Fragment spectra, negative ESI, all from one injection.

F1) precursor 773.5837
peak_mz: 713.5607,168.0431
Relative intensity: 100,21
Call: C42H82N2O8P-; most likely C41H81N2O6P as [M+HCOO]-. No structure assigned. Estimated probability 0.95. RT = 691 s CE 30.
Annotated peaks: 713.5607: C40H78N2O6P- loss of C2H4O2; 168.0431: C4H11NO4P-

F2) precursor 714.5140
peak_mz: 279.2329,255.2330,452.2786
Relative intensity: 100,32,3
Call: C39H73NO8P-; most likely C39H74NO8P as [M-H]-. No structure assigned. Class: Glycerophospholipids. Estimated probability 0.99. RT = 691 s CE 30.
Annotated peaks: 279.2329: C18H31O2-; 255.2330: C16H31O2-

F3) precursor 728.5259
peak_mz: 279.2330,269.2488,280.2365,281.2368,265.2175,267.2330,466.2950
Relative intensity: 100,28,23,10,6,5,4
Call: phosphatidylethanolamine; PE 17:0_18:2; C40H76NO8P; [M-H]-. RT = 691 s CE 30.
Annotated peaks: 279.2330: C18H31O2-; 269.2488: C17H33O2-; 267.2330: C17H31O2-; 265.2175: C17H29O2-

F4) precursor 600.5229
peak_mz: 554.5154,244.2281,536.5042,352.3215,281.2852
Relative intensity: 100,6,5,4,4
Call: Composition C35H70NO6-; not identified further. Class: Sphingolipids. Estimated probability 0.99. RT = 692 s CE 30.
Annotated peaks: 554.5154: C34H68NO4- loss of CH2O2; 536.5042: C34H66NO3- loss of CH2O2 + H2O; 244.2281: C14H30NO2-

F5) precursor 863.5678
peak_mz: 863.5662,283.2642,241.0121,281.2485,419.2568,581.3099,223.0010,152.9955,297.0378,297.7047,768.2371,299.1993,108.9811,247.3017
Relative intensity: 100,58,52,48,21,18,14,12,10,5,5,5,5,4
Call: Fragments are those of a phosphatidylinositol. Mass fits PI 18:0_18:1, C45H85O13P, as [M-H]-. Double-bond positions are not determined. RT = 695 s CE 30.
Annotated peaks: 863.5662: C45H84O13P- (precursor); 581.3099: C27H50O11P-; 299.1993: C13H32O5P-; 297.0378: C9H14O9P-; 283.2642: C18H35O2-; 281.2485: C18H33O2-; 241.0121: C6H10O8P-; 223.0010: C6H8O7P-; 152.9955: C3H6O5P-

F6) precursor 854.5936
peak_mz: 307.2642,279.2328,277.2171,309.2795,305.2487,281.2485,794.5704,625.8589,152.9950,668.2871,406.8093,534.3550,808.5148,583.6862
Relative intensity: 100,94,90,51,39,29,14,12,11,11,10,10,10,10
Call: PC 38:4, C46H84NO8P, [M+HCOO]-; phosphatidylcholine by its class-specific fragments. Sum composition; the individual chains are not resolved. RT = 695 s CE 30.
Annotated peaks: 794.5704: C45H81NO8P- loss of C2H4O2; 534.3550: C27H53NO7P-; 309.2795: C20H37O2-; 307.2642: C20H35O2-; 305.2487: C20H33O2-; 281.2485: C18H33O2-; 279.2328: C18H31O2-; 277.2171: C18H29O2-; 152.9950: C3H6O5P-

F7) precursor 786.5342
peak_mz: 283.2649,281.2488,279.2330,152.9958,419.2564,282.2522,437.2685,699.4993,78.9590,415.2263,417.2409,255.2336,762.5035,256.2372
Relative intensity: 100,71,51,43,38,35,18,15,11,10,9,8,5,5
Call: phosphatidylserine; PS 36:2; C42H78NO10P; [M-H]-. RT = 695 s CE 30.
Annotated peaks: 699.4993: C39H72O8P- loss of C3H5NO2; 437.2685: C21H42O7P-; 283.2649: C18H35O2-; 281.2488: C18H33O2-; 279.2330: C18H31O2-; 255.2336: C16H31O2-; 152.9958: C3H6O5P-; 78.9590: O3P-

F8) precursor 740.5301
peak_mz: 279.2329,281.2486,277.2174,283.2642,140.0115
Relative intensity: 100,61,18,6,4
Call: C41H75NO8P-; most likely C41H76NO8P as [M-H]-. No structure assigned. Estimated probability 0.99. RT = 696 s CE 30.
Annotated peaks: 283.2642: C18H35O2-; 281.2486: C18H33O2-; 279.2329: C18H31O2-; 277.2174: C18H29O2-

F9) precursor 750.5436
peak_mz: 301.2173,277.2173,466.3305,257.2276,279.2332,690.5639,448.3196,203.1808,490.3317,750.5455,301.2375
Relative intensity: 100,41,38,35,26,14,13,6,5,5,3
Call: [M-H]- of PE O-38:5, C43H78NO7P. Estimated probability 0.90. RT = 696 s CE 30.
Annotated peaks: 750.5455: C43H77NO7P- (precursor); 490.3317: C25H49NO6P-; 466.3305: C23H49NO6P-; 448.3196: C23H47NO5P-; 301.2173: C20H29O2-; 279.2332: C18H31O2-; 277.2173: C18H29O2-; 257.2276: C19H29-; 203.1808: C15H23-

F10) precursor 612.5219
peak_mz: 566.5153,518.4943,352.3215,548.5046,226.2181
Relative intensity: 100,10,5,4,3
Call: Composition C36H70NO6-; not identified further. Estimated probability 0.99. RT = 697 s CE 30.
Annotated peaks: 566.5153: C35H68NO4- loss of CH2O2; 518.4943: C34H64NO2- loss of C2H6O4; 352.3215: C22H42NO2-

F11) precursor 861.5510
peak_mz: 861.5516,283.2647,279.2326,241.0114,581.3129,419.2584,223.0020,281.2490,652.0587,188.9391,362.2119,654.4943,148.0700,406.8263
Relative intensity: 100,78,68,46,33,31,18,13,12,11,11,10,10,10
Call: phosphatidylinositol; PI 18:0_18:2; C45H83O13P; [M-H]-. RT = 697 s CE 30.
Annotated peaks: 861.5516: C45H82O13P- (precursor); 581.3129: C27H50O11P-; 362.2119: C21H30O5-•; 283.2647: C18H35O2-; 281.2490: C18H33O2-; 279.2326: C18H31O2-; 241.0114: C6H10O8P-; 223.0020: C6H8O7P-

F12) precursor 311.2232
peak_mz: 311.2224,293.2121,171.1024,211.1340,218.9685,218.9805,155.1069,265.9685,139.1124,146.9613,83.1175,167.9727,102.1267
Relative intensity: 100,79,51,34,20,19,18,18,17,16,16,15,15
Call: Composition C18H31O4-; not identified further. Possibly formed in the source. Estimated probability 0.99. RT = 697 s CE 30.
Annotated peaks: 311.2224: C18H31O4- (precursor); 293.2121: C18H29O3- loss of H2O; 211.1340: C12H19O3-; 171.1024: C9H15O3-; 155.1069: C9H15O2-; 139.1124: C9H15O-

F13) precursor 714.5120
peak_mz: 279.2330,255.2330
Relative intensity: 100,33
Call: [M-H]- of PE 16:0_18:2, C39H74NO8P (rule-based lipid annotation). RT = 699 s CE 30.
Annotated peaks: 279.2330: C18H31O2-; 255.2330: C16H31O2-

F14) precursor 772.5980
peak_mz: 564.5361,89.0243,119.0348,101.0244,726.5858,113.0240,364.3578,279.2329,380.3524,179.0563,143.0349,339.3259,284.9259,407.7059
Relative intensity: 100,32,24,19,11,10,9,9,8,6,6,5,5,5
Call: Composition C43H82NO10-; not identified further. Class: Sphingolipids. Estimated probability 1.00. RT = 699 s CE 30.
Annotated peaks: 726.5858: C42H80NO8- loss of CH2O2; 564.5361: C36H70NO3-; 380.3524: C24H46NO2-; 364.3578: C24H46NO-; 339.3259: C22H43O2-; 279.2329: C18H31O2-; 179.0563: C6H11O6-; 143.0349: C6H7O4-; 119.0348: C4H7O4-; 113.0240: C5H5O3-; 101.0244: C4H5O3-; 89.0243: C3H5O3-

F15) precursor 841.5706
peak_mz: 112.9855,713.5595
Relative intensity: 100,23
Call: Composition C43H83N2NaO10P-; not identified further. This ion alone may not settle the call. Estimated probability 0.93. RT = 700 s CE 30.
Annotated peaks: 112.9855: C2H2NaO4-

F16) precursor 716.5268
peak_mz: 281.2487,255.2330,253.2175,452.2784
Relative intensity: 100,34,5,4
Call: Lipid: PE 16:0_18:1 (C39H76NO8P, [M-H]-). RT = 701 s CE 30.
Annotated peaks: 281.2487: C18H33O2-; 255.2330: C16H31O2-; 253.2175: C16H29O2-

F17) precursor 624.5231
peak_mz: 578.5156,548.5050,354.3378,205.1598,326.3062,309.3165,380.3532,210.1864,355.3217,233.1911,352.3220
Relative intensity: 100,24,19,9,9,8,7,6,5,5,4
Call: Composition C37H70NO6-; not identified further. Class: Fatty Acyls. Estimated probability 0.94. RT = 702 s CE 30.
Annotated peaks: 578.5156: C36H68NO4- loss of CH2O2; 548.5050: C35H66NO3- loss of C2H4O3; 380.3532: C24H46NO2-; 355.3217: C22H43O3-; 354.3378: C22H44NO2-; 352.3220: C22H42NO2-; 326.3062: C20H40NO2-; 309.3165: C21H41O-; 233.1911: C16H25O-; 210.1864: C13H24NO-; 205.1598: C14H21O-

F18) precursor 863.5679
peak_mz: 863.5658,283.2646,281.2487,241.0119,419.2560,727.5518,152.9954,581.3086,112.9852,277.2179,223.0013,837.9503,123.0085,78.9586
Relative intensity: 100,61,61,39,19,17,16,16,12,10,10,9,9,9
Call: [M-H]- of PI 18:0_18:1, C45H85O13P (rule-based lipid annotation). Chain lengths come from the fragments; sn-positions and double-bond positions are open. RT = 702 s CE 30.
Annotated peaks: 863.5658: C45H84O13P- (precursor); 727.5518: C38H80O10P-; 581.3086: C27H50O11P-; 419.2560: C21H40O6P-; 283.2646: C18H35O2-; 281.2487: C18H33O2-; 277.2179: C18H29O2-; 241.0119: C6H10O8P-; 223.0013: C6H8O7P-; 152.9954: C3H6O5P-; 78.9586: O3P-

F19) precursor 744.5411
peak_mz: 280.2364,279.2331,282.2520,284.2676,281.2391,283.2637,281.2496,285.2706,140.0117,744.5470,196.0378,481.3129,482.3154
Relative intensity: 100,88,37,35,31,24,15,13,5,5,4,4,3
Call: Unknown. RT = 703 s CE 30.

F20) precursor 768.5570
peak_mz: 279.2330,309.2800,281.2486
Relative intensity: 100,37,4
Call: Level 3: PE 18:2_20:1 | C43H80NO8P | [M-H]-. Double-bond positions are not determined. RT = 703 s CE 30.
Annotated peaks: 309.2800: C20H37O2-; 279.2330: C18H31O2-

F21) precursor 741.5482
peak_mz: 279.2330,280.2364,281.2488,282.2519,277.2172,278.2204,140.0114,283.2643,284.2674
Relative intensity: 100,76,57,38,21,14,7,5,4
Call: Unassigned. RT = 704 s CE 30.

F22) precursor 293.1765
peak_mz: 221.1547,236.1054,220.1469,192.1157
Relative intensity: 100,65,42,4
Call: C17H25O4-; most likely C17H26O4 as [M-H]-. No structure assigned. Estimated probability 0.98. RT = 706 s CE 30.
Ranked candidates for C17H26O4 [M-H]-: 0.36 CC(C)(C)C1=CC(O)(CCC(=O)O)C=C(C(C)(C)C)C1=O; 0.04 CCOC(=O)C1=CC(O)(C(C)(C)C)C(=O)C(C(C)(C)C)=C1; 0.04 (3,5-ditert-butyl-4-hydroxyphenyl) 3-hydroxypropanoate, CC(C)(C)c1cc(OC(=O)CCO)cc(C(C)(C)C)c1O; 0.56 something else
Annotated peaks: 236.1054: C13H16O4-•; 221.1547: C14H21O2- loss of C3H4O2; 220.1469: C14H20O2-•

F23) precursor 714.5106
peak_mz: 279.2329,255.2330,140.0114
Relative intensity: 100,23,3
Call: Fragments are those of a phosphatidylethanolamine. Mass fits PE 16:0_18:2, C39H74NO8P, as [M-H]-. RT = 706 s CE 30.
Annotated peaks: 279.2329: C18H31O2-; 255.2330: C16H31O2-

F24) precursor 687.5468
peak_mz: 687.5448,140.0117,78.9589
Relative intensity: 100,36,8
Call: C38H76N2O6P-; most likely C38H77N2O6P as [M-H]-. No structure assigned. Class: Organic phosphoric acids and derivatives. Estimated probability 0.94. RT = 707 s CE 30.
Annotated peaks: 687.5448: C38H76N2O6P- (precursor); 140.0117: C2H7NO4P-; 78.9589: O3P-

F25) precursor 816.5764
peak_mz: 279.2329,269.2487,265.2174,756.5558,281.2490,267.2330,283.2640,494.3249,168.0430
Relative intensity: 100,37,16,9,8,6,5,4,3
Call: phosphatidylcholine; PC 17:0_18:2; C43H82NO8P; [M+HCOO]-. RT = 707 s CE 30.
Annotated peaks: 756.5558: C42H79NO8P- loss of C2H4O2; 283.2640: C18H35O2-; 281.2490: C18H33O2-; 279.2329: C18H31O2-; 269.2487: C17H33O2-; 267.2330: C17H31O2-; 265.2174: C17H29O2-

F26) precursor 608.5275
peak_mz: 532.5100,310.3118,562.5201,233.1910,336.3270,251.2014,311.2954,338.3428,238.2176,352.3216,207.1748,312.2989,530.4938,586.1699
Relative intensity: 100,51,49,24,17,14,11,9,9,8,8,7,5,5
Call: Composition C37H70NO5-; not identified further. Estimated probability 1.00. RT = 708 s CE 30.
Annotated peaks: 562.5201: C36H68NO3- loss of CH2O2; 532.5100: C35H66NO2- loss of C2H4O3; 530.4938: C35H64NO2- loss of C2H6O3; 352.3216: C22H42NO2-; 338.3428: C22H44NO-; 336.3270: C22H42NO-; 311.2954: C20H39O2-; 310.3118: C20H40NO-; 251.2014: C16H27O2-; 238.2176: C15H28NO-; 233.1910: C16H25O-; 207.1748: C14H23O-

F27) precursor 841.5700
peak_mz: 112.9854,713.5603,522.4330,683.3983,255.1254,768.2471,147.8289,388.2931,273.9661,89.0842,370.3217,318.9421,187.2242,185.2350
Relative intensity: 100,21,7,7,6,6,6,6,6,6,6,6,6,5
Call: Composition C43H83N2NaO10P-; not identified further. This ion alone may not settle the call. Estimated probability 0.94. RT = 708 s CE 30.
Annotated peaks: 683.3983: C33H61N2NaO9P-; 112.9854: C2H2NaO4-

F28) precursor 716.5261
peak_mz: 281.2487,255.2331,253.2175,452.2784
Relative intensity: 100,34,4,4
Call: phosphatidylethanolamine; PE 16:0_18:1; C39H76NO8P; [M-H]-. RT = 708 s CE 30.
Annotated peaks: 281.2487: C18H33O2-; 255.2331: C16H31O2-; 253.2175: C16H29O2-

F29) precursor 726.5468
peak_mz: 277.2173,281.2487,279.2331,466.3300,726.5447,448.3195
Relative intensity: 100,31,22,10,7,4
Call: C41H77NO7P-; most likely C41H78NO7P as [M-H]-. No structure assigned. Class: Glycerophospholipids. Estimated probability 0.97. RT = 709 s CE 30.
Annotated peaks: 726.5447: C41H77NO7P- (precursor); 466.3300: C23H49NO6P-; 448.3195: C23H47NO5P-; 281.2487: C18H33O2-; 279.2331: C18H31O2-; 277.2173: C18H29O2-

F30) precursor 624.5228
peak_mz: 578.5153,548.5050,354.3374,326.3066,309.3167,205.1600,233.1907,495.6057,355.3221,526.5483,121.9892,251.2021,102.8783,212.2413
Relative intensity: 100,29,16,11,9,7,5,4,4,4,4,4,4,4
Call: Composition C37H70NO6-; not identified further. Class: Fatty Acyls. Estimated probability 0.94. RT = 709 s CE 30.
Annotated peaks: 578.5153: C36H68NO4- loss of CH2O2; 548.5050: C35H66NO3- loss of C2H4O3; 355.3221: C22H43O3-; 354.3374: C22H44NO2-; 326.3066: C20H40NO2-; 309.3167: C21H41O-; 233.1907: C16H25O-; 205.1600: C14H21O-

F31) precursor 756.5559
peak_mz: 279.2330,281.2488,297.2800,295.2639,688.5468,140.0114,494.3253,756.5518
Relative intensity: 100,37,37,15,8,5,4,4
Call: Fragments are those of a phosphatidylethanolamine. Mass fits PE 37:2, C42H80NO8P, as [M-H]-. RT = 710 s CE 30.
Annotated peaks: 756.5518: C42H79NO8P- (precursor); 297.2800: C19H37O2-; 295.2639: C19H35O2-; 281.2488: C18H33O2-; 279.2330: C18H31O2-; 140.0114: C2H7NO4P-

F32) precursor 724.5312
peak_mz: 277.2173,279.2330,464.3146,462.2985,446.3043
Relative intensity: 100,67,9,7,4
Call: [M-H]- of PE O-36:4, C41H76NO7P. Estimated probability 0.92. RT = 711 s CE 30.
Annotated peaks: 464.3146: C23H47NO6P-; 462.2985: C23H45NO6P-; 279.2330: C18H31O2-; 277.2173: C18H29O2-

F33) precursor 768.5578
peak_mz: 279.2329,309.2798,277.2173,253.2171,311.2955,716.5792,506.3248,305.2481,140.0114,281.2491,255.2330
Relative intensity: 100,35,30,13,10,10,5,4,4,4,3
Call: phosphatidylethanolamine; PE 18:2_20:1; C43H80NO8P; [M-H]-. RT = 711 s CE 30.
Annotated peaks: 506.3248: C25H49NO7P-; 311.2955: C20H39O2-; 309.2798: C20H37O2-; 305.2481: C20H33O2-; 279.2329: C18H31O2-; 277.2173: C18H29O2-; 253.2171: C16H29O2-

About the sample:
Species: Helicoverpa armigera
MS platform: Thermo Fusion Tribrid Orbitrap
Sample: time: late response (48 h); method: negative mode; treatment: artificial diet (control); material: whole larvae; medium: artificial diet; chromatography: Reversed phase; ACQUITY UPLC HSS T3 (100 x 2.1mm,1.8um)
Title: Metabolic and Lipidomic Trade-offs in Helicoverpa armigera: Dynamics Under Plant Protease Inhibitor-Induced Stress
